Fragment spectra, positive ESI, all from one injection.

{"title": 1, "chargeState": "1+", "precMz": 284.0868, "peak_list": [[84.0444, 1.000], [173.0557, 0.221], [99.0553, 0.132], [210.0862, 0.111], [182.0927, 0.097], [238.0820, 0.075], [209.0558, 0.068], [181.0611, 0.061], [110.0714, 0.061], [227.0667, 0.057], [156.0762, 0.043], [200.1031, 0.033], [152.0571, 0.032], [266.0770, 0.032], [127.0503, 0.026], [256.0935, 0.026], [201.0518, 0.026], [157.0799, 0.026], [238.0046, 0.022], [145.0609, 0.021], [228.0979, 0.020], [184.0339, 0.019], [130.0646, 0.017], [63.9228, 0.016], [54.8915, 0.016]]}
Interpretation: Ion formula C11H14N3O6+; adduct and structure open. Class: Carboxylic acids and derivatives. Estimated probability 0.99. Eluted at 3.5 min.
Peak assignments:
238.0820 = C10H12N3O4+ (loss of CH2O2)
227.0667 = C9H11N2O5+ (loss of C2H3NO)
209.0558 = C9H9N2O4+ (loss of C2H5NO2)
182.0927 = C8H12N3O2+
181.0611 = C8H9N2O3+
173.0557 = C6H9N2O4+
156.0762 = C6H10N3O2+
110.0714 = C5H8N3+
99.0553 = C4H7N2O+
84.0444 = C4H6NO+

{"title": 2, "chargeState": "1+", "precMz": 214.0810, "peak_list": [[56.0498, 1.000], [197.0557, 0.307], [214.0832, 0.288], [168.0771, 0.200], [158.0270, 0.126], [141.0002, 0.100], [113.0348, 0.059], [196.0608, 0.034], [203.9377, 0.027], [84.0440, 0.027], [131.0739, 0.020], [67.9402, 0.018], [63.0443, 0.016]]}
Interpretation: Likely formula C8H11N3O4 ([M+H]+, ion C8H12N3O4+). Class: Carboxylic acids and derivatives. Estimated probability 0.96. Eluted at 3.6 min.
Peak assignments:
214.0832 = C8H12N3O4+ precursor
197.0557 = C8H9N2O4+ (loss of NH3)
168.0771 = C7H10N3O2+ (loss of CH2O2)
113.0348 = C4H5N2O2+
56.0498 = C3H6N+

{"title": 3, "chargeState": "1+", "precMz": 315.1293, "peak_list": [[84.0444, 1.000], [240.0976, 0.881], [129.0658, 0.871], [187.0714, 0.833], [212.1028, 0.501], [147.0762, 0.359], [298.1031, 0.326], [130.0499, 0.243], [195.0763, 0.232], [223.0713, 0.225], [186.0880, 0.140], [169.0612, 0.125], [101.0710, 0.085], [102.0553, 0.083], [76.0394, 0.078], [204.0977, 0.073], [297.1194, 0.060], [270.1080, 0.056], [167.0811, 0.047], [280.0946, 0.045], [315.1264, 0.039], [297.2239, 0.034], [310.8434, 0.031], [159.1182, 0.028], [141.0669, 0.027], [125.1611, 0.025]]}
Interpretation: Likely formula C12H18N4O6 ([M+H]+, ion C12H19N4O6+). Class: Polypeptides. Estimated probability 0.91. Eluted at 3.7 min.
Peak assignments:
315.1264 = C12H19N4O6+ precursor
298.1031 = C12H16N3O6+ (loss of NH3)
297.1194 = C12H17N4O5+ (loss of H2O)
270.1080 = C11H16N3O5+ (loss of CH3NO)
240.0976 = C10H14N3O4+ (loss of C2H5NO2)
223.0713 = C10H11N2O4+ (loss of C2H8N2O2)
212.1028 = C9H14N3O3+
204.0977 = C7H14N3O4+
195.0763 = C9H11N2O3+
187.0714 = C7H11N2O4+
186.0880 = C7H12N3O3+
169.0612 = C7H9N2O3+
167.0811 = C8H11N2O2+
147.0762 = C5H11N2O3+
130.0499 = C5H8NO3+
129.0658 = C5H9N2O2+
102.0553 = C4H8NO2+
101.0710 = C4H9N2O+
84.0444 = C4H6NO+
76.0394 = C2H6NO2+
Ranked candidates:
0.09 NC(=O)CCC(NC(=O)C1CCC(=O)N1)C(=O)NCC(=O)O as [M+H]+ (in silico)
0.07 Glu-Gln-Gly, NC(=O)CCC(NC(=O)C(N)CCC(=O)O)C(=O)NCC(=O)O as [M+H-H2O]+
0.84 something else

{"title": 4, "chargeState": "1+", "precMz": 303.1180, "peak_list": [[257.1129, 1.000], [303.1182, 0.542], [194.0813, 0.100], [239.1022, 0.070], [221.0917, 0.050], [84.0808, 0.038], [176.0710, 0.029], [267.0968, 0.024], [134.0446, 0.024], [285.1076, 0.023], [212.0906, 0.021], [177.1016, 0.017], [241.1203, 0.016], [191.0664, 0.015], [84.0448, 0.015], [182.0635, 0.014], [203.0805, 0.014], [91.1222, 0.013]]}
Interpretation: Likely formula C12H18N2O7 ([M+H]+, ion C12H19N2O7+). Class: Carboxylic acids and derivatives. Estimated probability 0.86. Eluted at 3.8 min.
Peak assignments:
303.1182 = C12H19N2O7+ precursor
257.1129 = C11H17N2O5+ (loss of CH2O2)
239.1022 = C11H15N2O4+ (loss of CH2O2 + H2O)
221.0917 = C11H13N2O3+ (loss of CH6O4)
194.0813 = C10H12NO3+
Ranked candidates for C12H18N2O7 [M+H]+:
0.08 NC(CCCCN1C(=O)CC(O)(CC(=O)O)C1=O)C(=O)O
0.04 6-amino-4-(2-amino-2-carboxyethyl)-5-oxonon-3-enedioic acid, NC(CC(=CCC(=O)O)C(=O)C(N)CCC(=O)O)C(=O)O
0.04 NC(CCCCNC(=O)CC(=CC(=O)O)C(=O)O)C(=O)O (in silico)
0.03 NC(CCCCNC(=O)C(=CC(=O)O)CC(=O)O)C(=O)O (in silico)
0.81 something else

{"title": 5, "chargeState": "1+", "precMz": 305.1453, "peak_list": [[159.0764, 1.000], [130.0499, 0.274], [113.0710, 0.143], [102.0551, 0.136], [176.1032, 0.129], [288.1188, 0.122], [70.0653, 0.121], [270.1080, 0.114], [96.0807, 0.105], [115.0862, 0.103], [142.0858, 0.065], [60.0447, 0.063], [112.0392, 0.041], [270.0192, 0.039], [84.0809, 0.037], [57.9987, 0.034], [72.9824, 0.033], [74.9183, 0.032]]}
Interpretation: Likely formula C11H20N4O6 ([M+H]+, ion C11H21N4O6+). Class: Carboxylic acids and derivatives. Estimated probability 0.98. Eluted at 3.8 min.
Peak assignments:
288.1188 = C11H18N3O6+ (loss of NH3)
270.1080 = C11H16N3O5+ (loss of H2O + NH3)
176.1032 = C6H14N3O3+
159.0764 = C6H11N2O3+
142.0858 = C7H12NO2+
130.0499 = C5H8NO3+
115.0862 = C5H11N2O+
113.0710 = C5H9N2O+
112.0392 = C5H6NO2+
102.0551 = C4H8NO2+
96.0807 = C6H10N+
70.0653 = C4H8N+
60.0447 = C2H6NO+
Ranked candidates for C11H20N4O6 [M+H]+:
0.15 CC(=O)NC(CO)C(=O)NC(CCCNC(N)=O)C(=O)O (in silico)
0.07 gamma-glutamylcitrulline, NC(=O)NCCCC(NC(=O)CCC(N)C(=O)O)C(=O)O
0.78 something else

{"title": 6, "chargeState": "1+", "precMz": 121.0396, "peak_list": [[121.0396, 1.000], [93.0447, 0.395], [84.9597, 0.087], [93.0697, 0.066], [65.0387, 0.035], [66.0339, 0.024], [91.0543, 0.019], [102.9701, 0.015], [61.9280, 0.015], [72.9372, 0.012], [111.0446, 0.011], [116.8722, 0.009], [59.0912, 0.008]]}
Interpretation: Ion formula C6H5N2O+; adduct and structure open. Estimated probability 1.00. Eluted at 3.8 min.
Peak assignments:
121.0396 = C6H5N2O+ precursor
93.0447 = C5H5N2+ (loss of CO)
66.0339 = C4H4N+ (loss of C2HNO)
65.0387 = C5H5+ (loss of CN2O)
Ranked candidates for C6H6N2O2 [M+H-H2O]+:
0.30 Urocanic acid, O=C(O)C=Cc1cnc[nH]1
0.70 something else

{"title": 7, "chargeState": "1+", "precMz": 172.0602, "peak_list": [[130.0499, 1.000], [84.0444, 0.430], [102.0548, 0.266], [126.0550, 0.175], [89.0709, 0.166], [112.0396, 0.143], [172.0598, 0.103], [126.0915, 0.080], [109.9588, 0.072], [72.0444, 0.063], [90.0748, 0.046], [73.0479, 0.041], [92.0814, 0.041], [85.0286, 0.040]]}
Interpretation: Ion formula C7H10NO4+; adduct and structure open. Class: Carboxylic acids and derivatives. Estimated probability 1.00. Eluted at 3.9 min.
Peak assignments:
172.0598 = C7H10NO4+ precursor
130.0499 = C5H8NO3+ (loss of C2H2O)
126.0550 = C6H8NO2+ (loss of CH2O2)
112.0396 = C5H6NO2+ (loss of C2H4O2)
102.0548 = C4H8NO2+ (loss of C3H2O2)
84.0444 = C4H6NO+ (loss of C3H4O3)
72.0444 = C3H6NO+

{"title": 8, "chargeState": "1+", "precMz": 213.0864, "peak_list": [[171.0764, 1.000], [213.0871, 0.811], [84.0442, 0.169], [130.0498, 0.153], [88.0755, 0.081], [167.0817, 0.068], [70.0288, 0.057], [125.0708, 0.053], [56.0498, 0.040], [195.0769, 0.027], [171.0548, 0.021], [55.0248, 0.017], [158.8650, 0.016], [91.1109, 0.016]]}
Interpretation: Ion formula C9H13N2O4+; adduct and structure open. Estimated probability 0.99. Eluted at 3.9 min.
Peak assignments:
213.0871 = C9H13N2O4+ precursor
171.0764 = C7H11N2O3+ (loss of C2H2O)
167.0817 = C8H11N2O2+ (loss of CH2O2)
130.0498 = C5H8NO3+ (loss of C4H5NO)
125.0708 = C6H9N2O+ (loss of C3H4O3)
88.0755 = C4H10NO+
84.0442 = C4H6NO+
70.0288 = C3H4NO+

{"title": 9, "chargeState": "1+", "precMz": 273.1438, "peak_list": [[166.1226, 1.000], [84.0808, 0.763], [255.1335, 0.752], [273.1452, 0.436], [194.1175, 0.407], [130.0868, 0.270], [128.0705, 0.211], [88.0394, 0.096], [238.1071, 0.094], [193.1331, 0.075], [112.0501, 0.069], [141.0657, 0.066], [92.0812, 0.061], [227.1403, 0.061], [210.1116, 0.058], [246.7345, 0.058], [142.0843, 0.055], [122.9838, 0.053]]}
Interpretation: Likely formula C12H20N2O5 ([M+H]+, ion C12H21N2O5+). Class: Carboxylic acids and derivatives. Estimated probability 0.79. Eluted at 3.9 min.
Peak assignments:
273.1452 = C12H21N2O5+ precursor
255.1335 = C12H19N2O4+ (loss of H2O)
238.1071 = C12H16NO4+ (loss of H2O + NH3)
210.1116 = C11H16NO3+ (loss of CH5NO2)
194.1175 = C11H16NO2+ (loss of CH5NO3)
193.1331 = C11H17N2O+ (loss of CH4O4)
166.1226 = C10H16NO+
141.0657 = C6H9N2O2+
130.0868 = C6H12NO2+
128.0705 = C6H10NO2+
88.0394 = C3H6NO2+
84.0808 = C5H10N+
Ranked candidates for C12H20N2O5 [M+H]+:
0.07 NC(CCCCNC(=O)CC=CCC(=O)O)C(=O)O (in silico)
0.06 CC1=C(O)C(=O)C(C)(O)N1CCCCC(N)C(=O)O
0.04 2-amino-6-(2-prop-2-ynoxyethoxycarbonylamino)hexanoic acid, C#CCOCCOC(=O)NCCCCC(N)C(=O)O
0.04 NCCCCC(NC(=O)CC=CCC(=O)O)C(=O)O (in silico)
0.79 something else

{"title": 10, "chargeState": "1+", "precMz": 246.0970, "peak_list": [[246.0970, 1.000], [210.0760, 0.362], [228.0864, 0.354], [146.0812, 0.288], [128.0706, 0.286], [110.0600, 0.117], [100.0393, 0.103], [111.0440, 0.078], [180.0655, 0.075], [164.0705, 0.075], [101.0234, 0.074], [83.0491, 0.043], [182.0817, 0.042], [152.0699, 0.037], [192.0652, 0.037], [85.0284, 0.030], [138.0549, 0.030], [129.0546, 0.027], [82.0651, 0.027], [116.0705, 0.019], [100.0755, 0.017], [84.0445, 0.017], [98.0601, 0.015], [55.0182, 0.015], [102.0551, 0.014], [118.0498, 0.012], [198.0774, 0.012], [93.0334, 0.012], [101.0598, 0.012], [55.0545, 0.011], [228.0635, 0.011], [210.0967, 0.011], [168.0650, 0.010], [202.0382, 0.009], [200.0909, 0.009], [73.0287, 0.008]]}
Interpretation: Ion formula C10H16NO6+; adduct and structure open. Estimated probability 1.00. Eluted at 4.0 min.
Peak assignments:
246.0970 = C10H16NO6+ precursor
228.0864 = C10H14NO5+ (loss of H2O)
210.0760 = C10H12NO4+ (loss of 2 H2O)
192.0652 = C10H10NO3+ (loss of 3 H2O)
182.0817 = C9H12NO3+ (loss of CH2O2 + H2O)
180.0655 = C9H10NO3+ (loss of CH6O3)
164.0705 = C9H10NO2+ (loss of CH6O4)
152.0699 = C8H10NO2+ (loss of C2H6O4)
146.0812 = C6H12NO3+
138.0549 = C7H8NO2+
129.0546 = C6H9O3+
128.0706 = C6H10NO2+
116.0705 = C5H10NO2+
111.0440 = C6H7O2+
110.0600 = C6H8NO+
102.0551 = C4H8NO2+
101.0234 = C4H5O3+
100.0755 = C5H10NO+
100.0393 = C4H6NO2+
98.0601 = C5H8NO+
85.0284 = C4H5O2+
84.0445 = C4H6NO+
83.0491 = C5H7O+
82.0651 = C5H8N+
55.0182 = C3H3O+

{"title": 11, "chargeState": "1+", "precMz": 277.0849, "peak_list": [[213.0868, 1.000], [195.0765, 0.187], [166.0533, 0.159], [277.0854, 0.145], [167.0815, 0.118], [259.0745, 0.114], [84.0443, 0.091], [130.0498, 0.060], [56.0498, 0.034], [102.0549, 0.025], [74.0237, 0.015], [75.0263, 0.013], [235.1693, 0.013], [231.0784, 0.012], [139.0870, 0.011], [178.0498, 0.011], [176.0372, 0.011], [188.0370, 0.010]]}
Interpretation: Ion formula C10H17N2O5S+; adduct and structure open. Class: Carboxylic acids and derivatives. Estimated probability 1.00. Eluted at 4.1 min.
Peak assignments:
277.0854 = C10H17N2O5S+ precursor
259.0745 = C10H15N2O4S+ (loss of H2O)
213.0868 = C9H13N2O4+ (loss of CH4OS)
195.0765 = C9H11N2O3+ (loss of CH6O2S)
167.0815 = C8H11N2O2+
166.0533 = C5H12NO3S+
130.0498 = C5H8NO3+
84.0443 = C4H6NO+

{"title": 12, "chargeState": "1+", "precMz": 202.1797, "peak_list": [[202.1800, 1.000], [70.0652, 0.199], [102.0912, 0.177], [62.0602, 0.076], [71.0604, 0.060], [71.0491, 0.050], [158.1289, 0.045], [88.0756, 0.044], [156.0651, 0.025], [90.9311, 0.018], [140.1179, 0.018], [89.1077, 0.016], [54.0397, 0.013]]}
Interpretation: Ion formula C11H24NO2+; adduct and structure open. Estimated probability 0.99. Eluted at 4.1 min.
Peak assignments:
202.1800 = C11H24NO2+ precursor
102.0912 = C5H12NO+
88.0756 = C4H10NO+
71.0491 = C4H7O+
70.0652 = C4H8N+
62.0602 = C2H8NO+

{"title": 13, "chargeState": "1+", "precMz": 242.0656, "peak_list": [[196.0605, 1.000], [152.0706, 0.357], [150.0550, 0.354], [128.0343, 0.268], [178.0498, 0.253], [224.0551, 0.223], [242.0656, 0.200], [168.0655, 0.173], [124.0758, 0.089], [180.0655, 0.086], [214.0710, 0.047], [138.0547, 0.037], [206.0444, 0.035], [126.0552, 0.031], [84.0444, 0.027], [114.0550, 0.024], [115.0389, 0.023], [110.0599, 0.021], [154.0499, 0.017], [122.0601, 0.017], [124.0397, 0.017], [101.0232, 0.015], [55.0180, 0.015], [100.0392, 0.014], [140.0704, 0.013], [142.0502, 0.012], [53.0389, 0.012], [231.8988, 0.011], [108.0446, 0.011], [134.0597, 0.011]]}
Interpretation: Ion formula C10H12NO6+; adduct and structure open. Class: Carboxylic acids and derivatives. Estimated probability 1.00. Eluted at 4.3 min.
Peak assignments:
242.0656 = C10H12NO6+ precursor
224.0551 = C10H10NO5+ (loss of H2O)
214.0710 = C9H12NO5+ (loss of CO)
196.0605 = C9H10NO4+ (loss of CH2O2)
180.0655 = C9H10NO3+ (loss of CH2O3)
178.0498 = C9H8NO3+ (loss of CH2O2 + H2O)
168.0655 = C8H10NO3+ (loss of C2H2O3)
152.0706 = C8H10NO2+ (loss of C2H2O4)
150.0550 = C8H8NO2+ (loss of C2H4O4)
128.0343 = C5H6NO3+
124.0758 = C7H10NO+

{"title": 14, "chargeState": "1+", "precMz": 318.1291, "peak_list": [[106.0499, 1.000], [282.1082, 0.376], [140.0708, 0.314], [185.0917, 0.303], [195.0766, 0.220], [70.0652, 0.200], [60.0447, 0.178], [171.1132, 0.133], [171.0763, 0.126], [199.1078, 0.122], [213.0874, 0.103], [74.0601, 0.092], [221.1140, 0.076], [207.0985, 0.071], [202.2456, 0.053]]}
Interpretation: Ion formula C12H20N3O7+; adduct and structure open. Estimated probability 0.95. Eluted at 4.3 min.
Peak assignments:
282.1082 = C12H16N3O5+ (loss of 2 H2O)
221.1140 = C8H17N2O5+ (loss of C4H3NO2)
213.0874 = C9H13N2O4+
207.0985 = C7H15N2O5+
199.1078 = C9H15N2O3+
195.0766 = C9H11N2O3+
185.0917 = C8H13N2O3+
171.1132 = C8H15N2O2+
171.0763 = C7H11N2O3+
140.0708 = C7H10NO2+
106.0499 = C3H8NO3+
74.0601 = C3H8NO+
70.0652 = C4H8N+
60.0447 = C2H6NO+
Ranked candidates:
0.24 Glu-Thr-Ser, CC(O)C(NC(=O)C(N)CCC(=O)O)C(=O)NC(CO)C(=O)O as [M+H-H2O]+
0.05 CC(O)C(NC(=O)C1CCC(=O)N1)C(=O)NC(CO)C(=O)O as [M+H]+ (in silico)
0.71 something else

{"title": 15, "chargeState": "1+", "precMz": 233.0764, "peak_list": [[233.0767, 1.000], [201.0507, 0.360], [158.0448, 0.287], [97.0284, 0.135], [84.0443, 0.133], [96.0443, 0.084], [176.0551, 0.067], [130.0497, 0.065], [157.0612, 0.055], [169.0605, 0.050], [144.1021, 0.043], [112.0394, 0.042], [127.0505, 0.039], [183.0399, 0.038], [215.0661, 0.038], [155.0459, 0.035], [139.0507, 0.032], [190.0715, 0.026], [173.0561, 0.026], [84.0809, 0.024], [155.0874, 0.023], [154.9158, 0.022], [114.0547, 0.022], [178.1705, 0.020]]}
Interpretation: Best ion formula, uncertain: C8H13N2O6+. Estimated probability 0.65. Eluted at 4.4 min.
Peak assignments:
233.0767 = C8H13N2O6+ precursor
215.0661 = C8H11N2O5+ (loss of H2O)
201.0507 = C7H9N2O5+ (loss of CH4O)
190.0715 = C7H12NO5+ (loss of HNCO)
183.0399 = C7H7N2O4+ (loss of CH6O2)
176.0551 = C6H10NO5+ (loss of C2H3NO)
173.0561 = C6H9N2O4+ (loss of C2H4O2)
169.0605 = C7H9N2O3+ (loss of CH2O2 + H2O)
158.0448 = C6H8NO4+ (loss of C2H5NO2)
157.0612 = C6H9N2O3+ (loss of C2H4O3)
155.0459 = C6H7N2O3+ (loss of C2H6O3)
139.0507 = C6H7N2O2+ (loss of C2H6O4)
130.0497 = C5H8NO3+
127.0505 = C5H7N2O2+
114.0547 = C5H8NO2+
112.0394 = C5H6NO2+
97.0284 = C5H5O2+
96.0443 = C5H6NO+
84.0809 = C5H10N+
84.0443 = C4H6NO+

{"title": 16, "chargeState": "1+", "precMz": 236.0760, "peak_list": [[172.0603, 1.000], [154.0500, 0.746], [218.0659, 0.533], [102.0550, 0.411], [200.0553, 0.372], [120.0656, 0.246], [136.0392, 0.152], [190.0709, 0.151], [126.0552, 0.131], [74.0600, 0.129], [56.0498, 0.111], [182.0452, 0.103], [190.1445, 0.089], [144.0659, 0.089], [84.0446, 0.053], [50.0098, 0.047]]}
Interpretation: Likely formula C8H13NO7 ([M+H]+, ion C8H14NO7+). Class: Carboxylic acids and derivatives. Estimated probability 0.99. Eluted at 4.4 min.
Peak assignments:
218.0659 = C8H12NO6+ (loss of H2O)
200.0553 = C8H10NO5+ (loss of 2 H2O)
190.0709 = C7H12NO5+ (loss of CH2O2)
182.0452 = C8H8NO4+ (loss of 3 H2O)
172.0603 = C7H10NO4+ (loss of CH2O2 + H2O)
154.0500 = C7H8NO3+ (loss of CH6O4)
144.0659 = C6H10NO3+ (loss of C2H4O4)
136.0392 = C7H6NO2+
126.0552 = C6H8NO2+
120.0656 = C4H10NO3+
102.0550 = C4H8NO2+
84.0446 = C4H6NO+
74.0600 = C3H8NO+
56.0498 = C3H6N+
Ranked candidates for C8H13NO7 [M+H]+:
0.09 CC(O)C(NC(=O)C(O)CC(=O)O)C(=O)O (in silico)
0.04 CC(O)C(N)C(=O)OC(=O)CC(O)C(=O)O
0.04 2-[(1-carboxy-2-hydroxypropyl)amino]butanedioic acid, CC(O)C(NC(CC(=O)O)C(=O)O)C(=O)O
0.83 something else

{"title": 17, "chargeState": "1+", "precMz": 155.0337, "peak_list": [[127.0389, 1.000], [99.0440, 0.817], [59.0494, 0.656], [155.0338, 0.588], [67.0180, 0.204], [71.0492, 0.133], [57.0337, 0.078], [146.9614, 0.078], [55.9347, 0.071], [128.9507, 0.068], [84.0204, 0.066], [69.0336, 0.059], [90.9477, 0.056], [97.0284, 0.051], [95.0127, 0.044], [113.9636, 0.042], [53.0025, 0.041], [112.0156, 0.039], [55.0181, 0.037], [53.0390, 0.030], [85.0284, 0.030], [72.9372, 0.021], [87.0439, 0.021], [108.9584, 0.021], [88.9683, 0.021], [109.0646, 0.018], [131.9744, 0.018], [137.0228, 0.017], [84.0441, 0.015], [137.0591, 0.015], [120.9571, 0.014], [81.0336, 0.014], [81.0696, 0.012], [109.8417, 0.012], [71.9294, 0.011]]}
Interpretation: Ion formula C7H7O4+; adduct and structure open. Estimated probability 1.00. Eluted at 4.5 min.
Peak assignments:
155.0338 = C7H7O4+ precursor
127.0389 = C6H7O3+ (loss of CO)
99.0440 = C5H7O2+ (loss of C2O2)
97.0284 = C5H5O2+ (loss of C2H2O2)
95.0127 = C5H3O2+ (loss of C2H4O2)
71.0492 = C4H7O+ (loss of C3O3)
69.0336 = C4H5O+ (loss of C3H2O3)
67.0180 = C4H3O+ (loss of C3H4O3)
57.0337 = C3H5O+ (loss of C4H2O3)
53.0025 = C3HO+

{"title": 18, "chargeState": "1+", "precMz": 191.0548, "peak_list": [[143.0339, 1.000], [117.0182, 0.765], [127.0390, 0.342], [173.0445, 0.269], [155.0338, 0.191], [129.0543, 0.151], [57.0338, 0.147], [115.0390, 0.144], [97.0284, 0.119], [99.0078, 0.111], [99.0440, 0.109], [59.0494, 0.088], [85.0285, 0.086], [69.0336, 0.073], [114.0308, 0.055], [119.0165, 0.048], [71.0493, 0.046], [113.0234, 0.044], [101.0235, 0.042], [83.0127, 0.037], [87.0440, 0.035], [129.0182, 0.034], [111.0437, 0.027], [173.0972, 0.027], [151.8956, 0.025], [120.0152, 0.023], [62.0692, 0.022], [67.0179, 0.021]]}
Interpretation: Ion formula C7H11O6+; adduct and structure open. Estimated probability 1.00. Eluted at 4.6 min.
Peak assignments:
173.0445 = C7H9O5+ (loss of H2O)
155.0338 = C7H7O4+ (loss of 2 H2O)
143.0339 = C6H7O4+ (loss of CH4O2)
129.0543 = C6H9O3+ (loss of CH2O3)
127.0390 = C6H7O3+ (loss of CH2O2 + H2O)
117.0182 = C4H5O4+ (loss of C3H6O2)
115.0390 = C5H7O3+ (loss of C2H4O3)
113.0234 = C5H5O3+ (loss of C2H6O3)
101.0235 = C4H5O3+ (loss of C3H6O3)
99.0440 = C5H7O2+ (loss of C2H4O4)
99.0078 = C4H3O3+ (loss of C3H8O3)
97.0284 = C5H5O2+ (loss of C2H6O4)
85.0285 = C4H5O2+
71.0493 = C4H7O+
69.0336 = C4H5O+
59.0494 = C3H7O+
57.0338 = C3H5O+

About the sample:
Organism: Homo sapiens
Material: meconium
Method: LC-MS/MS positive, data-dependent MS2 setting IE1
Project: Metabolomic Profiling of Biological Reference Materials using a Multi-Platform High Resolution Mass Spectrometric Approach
Tags: Metabolomics, Biofluid
